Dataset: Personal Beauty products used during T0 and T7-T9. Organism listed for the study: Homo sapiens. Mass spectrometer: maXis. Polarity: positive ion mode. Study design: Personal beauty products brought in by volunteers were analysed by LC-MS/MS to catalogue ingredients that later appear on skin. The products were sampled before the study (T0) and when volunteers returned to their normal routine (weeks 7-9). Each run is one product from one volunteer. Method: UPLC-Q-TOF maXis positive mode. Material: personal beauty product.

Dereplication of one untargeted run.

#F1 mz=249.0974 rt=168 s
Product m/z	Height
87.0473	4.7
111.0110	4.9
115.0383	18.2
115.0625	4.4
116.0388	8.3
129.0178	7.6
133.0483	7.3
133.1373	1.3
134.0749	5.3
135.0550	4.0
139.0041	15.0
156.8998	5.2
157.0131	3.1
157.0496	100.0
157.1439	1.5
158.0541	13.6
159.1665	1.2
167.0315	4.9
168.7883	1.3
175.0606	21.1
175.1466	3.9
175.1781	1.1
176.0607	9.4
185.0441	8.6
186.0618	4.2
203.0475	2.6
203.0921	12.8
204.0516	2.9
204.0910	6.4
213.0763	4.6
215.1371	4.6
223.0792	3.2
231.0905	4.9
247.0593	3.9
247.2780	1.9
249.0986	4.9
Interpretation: Ion C10H17O7+, likely [M+H]+ of C10H16O7; structure open. Confidence 0.96.
Structure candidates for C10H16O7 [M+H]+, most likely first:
- CCOC(=O)CC(O)(CC(=O)OCC)C(=O)O: 23%
- 5-ethoxy-3-ethoxycarbonyl-3-hydroxy-5-oxopentanoic acid, CCOC(=O)CC(O)(CC(=O)O)C(=O)OCC: 23%
- none of these: 54%
Peak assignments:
- 249.0986 C10H17O7+ (precursor)
- 213.0763 C10H13O5+ (2 H2O lost)
- 203.0921 C9H15O5+ (CH2O2 lost)
- 185.0441 C8H9O5+ (C2H8O2 lost)
- 175.0606 C7H11O5+ (C3H6O2 lost)
- 157.0496 C7H9O4+ (C3H8O3 lost)
- 133.0483 C5H9O4+
- 129.0178 C5H5O4+
- 115.0383 C5H7O3+

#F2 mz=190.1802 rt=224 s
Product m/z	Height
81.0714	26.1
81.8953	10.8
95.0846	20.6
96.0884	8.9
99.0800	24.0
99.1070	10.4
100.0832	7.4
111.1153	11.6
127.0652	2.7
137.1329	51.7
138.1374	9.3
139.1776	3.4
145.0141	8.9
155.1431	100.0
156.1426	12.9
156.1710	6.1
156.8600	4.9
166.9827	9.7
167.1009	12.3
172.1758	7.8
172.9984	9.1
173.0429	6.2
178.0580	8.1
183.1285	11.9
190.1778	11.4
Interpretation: The ion is C10H24NO2+. Confidence 0.91.
Peak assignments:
- 190.1778 C10H24NO2+ (precursor)
- 155.1431 C10H19O+ (H2O + NH3 lost)
- 137.1329 C10H17+ (2 H2O + NH3 lost)
- 111.1153 C8H15+ (C2H9NO2 lost)
- 99.0800 C6H11O+ (C4H13NO lost)
- 95.0846 C7H11+ (C3H13NO2 lost)

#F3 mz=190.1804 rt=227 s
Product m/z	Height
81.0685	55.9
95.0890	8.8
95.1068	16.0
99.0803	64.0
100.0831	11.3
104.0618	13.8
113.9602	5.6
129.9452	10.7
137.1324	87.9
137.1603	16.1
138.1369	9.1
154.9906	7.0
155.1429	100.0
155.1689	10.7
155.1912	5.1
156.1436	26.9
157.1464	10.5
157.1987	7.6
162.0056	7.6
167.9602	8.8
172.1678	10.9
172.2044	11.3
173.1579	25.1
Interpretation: The ion is C10H24NO2+. Confidence 0.95.
Peak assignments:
- 155.1429 C10H19O+ (H2O + NH3 lost)
- 137.1324 C10H17+ (2 H2O + NH3 lost)
- 99.0803 C6H11O+ (C4H13NO lost)
- 81.0685 C6H9+

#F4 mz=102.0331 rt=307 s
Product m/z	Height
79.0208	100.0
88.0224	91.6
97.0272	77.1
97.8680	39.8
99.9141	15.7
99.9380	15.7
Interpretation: Not annotated.

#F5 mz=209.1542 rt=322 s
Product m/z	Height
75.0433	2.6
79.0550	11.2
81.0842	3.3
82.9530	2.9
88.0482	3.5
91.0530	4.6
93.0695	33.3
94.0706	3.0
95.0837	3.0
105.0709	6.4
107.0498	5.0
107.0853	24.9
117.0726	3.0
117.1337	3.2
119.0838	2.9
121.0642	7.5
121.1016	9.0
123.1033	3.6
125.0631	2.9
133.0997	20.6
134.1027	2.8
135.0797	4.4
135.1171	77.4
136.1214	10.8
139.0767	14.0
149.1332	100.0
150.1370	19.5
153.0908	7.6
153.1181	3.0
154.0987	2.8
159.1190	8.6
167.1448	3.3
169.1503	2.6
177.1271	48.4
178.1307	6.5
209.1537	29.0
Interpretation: The ion is C13H21O2+. Class: Fatty Acyls. Confidence 1.00.
Peak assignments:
- 209.1537 C13H21O2+ (precursor)
- 177.1271 C12H17O+ (CH4O lost)
- 153.0908 C9H13O2+ (C4H8 lost)
- 149.1332 C11H17+ (C2H4O2 lost)
- 135.1171 C10H15+ (C3H6O2 lost)
- 135.0797 C9H11O+ (C4H10O lost)
- 133.0997 C10H13+ (C3H8O2 lost)
- 121.1016 C9H13+ (C4H8O2 lost)
- 121.0642 C8H9O+ (C5H12O lost)
- 107.0853 C8H11+
- 107.0498 C7H7O+
- 105.0709 C8H9+
- 93.0695 C7H9+
- 91.0530 C7H7+
- 79.0550 C6H7+

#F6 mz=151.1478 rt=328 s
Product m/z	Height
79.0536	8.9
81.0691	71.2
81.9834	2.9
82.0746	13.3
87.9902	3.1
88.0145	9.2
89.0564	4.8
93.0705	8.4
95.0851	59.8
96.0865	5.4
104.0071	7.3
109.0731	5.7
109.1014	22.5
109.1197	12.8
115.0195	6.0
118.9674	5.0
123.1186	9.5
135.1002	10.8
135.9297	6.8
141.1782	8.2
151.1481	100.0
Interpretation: The ion is C11H19+. Confidence 0.98.
Peak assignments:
- 151.1481 C11H19+ (precursor)
- 109.1014 C8H13+ (C3H6 lost)
- 95.0851 C7H11+ (C4H8 lost)
- 93.0705 C7H9+ (C4H10 lost)
- 81.0691 C6H9+ (C5H10 lost)
- 79.0536 C6H7+ (C5H12 lost)

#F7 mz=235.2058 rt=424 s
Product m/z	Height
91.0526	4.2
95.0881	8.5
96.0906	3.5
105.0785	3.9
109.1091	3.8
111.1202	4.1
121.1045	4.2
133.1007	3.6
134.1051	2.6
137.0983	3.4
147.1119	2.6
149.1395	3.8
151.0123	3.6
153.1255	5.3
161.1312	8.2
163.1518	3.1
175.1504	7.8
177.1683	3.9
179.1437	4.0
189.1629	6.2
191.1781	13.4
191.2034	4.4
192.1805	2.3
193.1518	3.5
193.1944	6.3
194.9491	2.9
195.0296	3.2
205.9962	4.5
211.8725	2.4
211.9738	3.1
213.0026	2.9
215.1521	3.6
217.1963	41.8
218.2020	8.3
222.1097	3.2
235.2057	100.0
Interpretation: The ion is C16H27O+. Confidence 0.97.
Peak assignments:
- 235.2057 C16H27O+ (precursor)
- 217.1963 C16H25+ (H2O lost)
- 193.1944 C14H25+ (C2H2O lost)
- 191.1781 C14H23+ (C2H4O lost)
- 189.1629 C14H21+ (C2H6O lost)
- 179.1437 C12H19O+ (C4H8 lost)
- 161.1312 C12H17+ (C4H10O lost)
- 133.1007 C10H13+

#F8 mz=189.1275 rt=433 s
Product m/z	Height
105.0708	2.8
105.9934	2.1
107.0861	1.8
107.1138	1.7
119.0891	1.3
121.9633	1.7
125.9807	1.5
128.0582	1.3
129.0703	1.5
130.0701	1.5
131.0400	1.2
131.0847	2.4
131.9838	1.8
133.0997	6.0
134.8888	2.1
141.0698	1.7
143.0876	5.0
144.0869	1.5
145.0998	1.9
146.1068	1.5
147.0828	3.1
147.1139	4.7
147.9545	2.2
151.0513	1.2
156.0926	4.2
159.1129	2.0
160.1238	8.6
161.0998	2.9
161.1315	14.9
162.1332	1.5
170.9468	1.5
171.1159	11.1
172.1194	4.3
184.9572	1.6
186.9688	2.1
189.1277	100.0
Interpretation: The ion is C13H17O+. Confidence 1.00.
Peak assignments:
- 189.1277 C13H17O+ (precursor)
- 171.1159 C13H15+ (H2O lost)
- 161.1315 C12H17+ (CO lost)
- 145.0998 C11H13+ (C2H4O lost)
- 141.0698 C11H9+ (C2H8O lost)
- 133.0997 C10H13+ (C3H4O lost)
- 131.0847 C10H11+ (C3H6O lost)
- 129.0703 C10H9+ (C3H8O lost)
- 107.0861 C8H11+ (C5H6O lost)
- 105.0708 C8H9+ (C5H8O lost)

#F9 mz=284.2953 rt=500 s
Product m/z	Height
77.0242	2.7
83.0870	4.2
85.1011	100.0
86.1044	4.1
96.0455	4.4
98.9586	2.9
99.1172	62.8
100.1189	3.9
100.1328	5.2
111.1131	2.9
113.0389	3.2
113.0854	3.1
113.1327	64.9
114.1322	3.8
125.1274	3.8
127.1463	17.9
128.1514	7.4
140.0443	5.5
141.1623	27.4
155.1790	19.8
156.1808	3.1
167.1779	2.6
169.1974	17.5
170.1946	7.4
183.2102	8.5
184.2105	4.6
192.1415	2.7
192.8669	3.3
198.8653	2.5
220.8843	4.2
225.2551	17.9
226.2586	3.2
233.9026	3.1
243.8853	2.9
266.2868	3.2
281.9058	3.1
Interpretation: The ion is C18H38NO+. Confidence 0.99.
Peak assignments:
- 183.2102 C13H27+
- 155.1790 C11H23+
- 141.1623 C10H21+
- 113.1327 C8H17+
- 99.1172 C7H15+
- 85.1011 C6H13+

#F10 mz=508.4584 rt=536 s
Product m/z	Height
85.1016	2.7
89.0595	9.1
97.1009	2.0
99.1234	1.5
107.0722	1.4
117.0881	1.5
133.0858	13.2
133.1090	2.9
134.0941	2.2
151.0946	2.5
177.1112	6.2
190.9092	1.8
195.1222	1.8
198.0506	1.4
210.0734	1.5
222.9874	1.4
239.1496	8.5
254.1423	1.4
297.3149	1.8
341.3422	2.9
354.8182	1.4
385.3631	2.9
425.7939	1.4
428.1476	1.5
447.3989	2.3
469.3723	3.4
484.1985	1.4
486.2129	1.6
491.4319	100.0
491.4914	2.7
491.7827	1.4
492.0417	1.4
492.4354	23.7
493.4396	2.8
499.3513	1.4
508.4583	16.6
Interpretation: Ion C28H62NO6+, likely [M+NH4]+ of C28H58O6; structure open. Confidence 0.96.
Structure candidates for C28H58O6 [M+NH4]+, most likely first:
- 2-[2-[2-[2-(2-octadecoxyethoxy)ethoxy]ethoxy]ethoxy]ethanol, CCCCCCCCCCCCCCCCCCOCCOCCOCCOCCOCCO: 44%
- none of these: 56%
Peak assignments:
- 508.4583 C28H62NO6+ (precursor)
- 491.4319 C28H59O6+ (NH3 lost)
- 239.1496 C10H23O6+
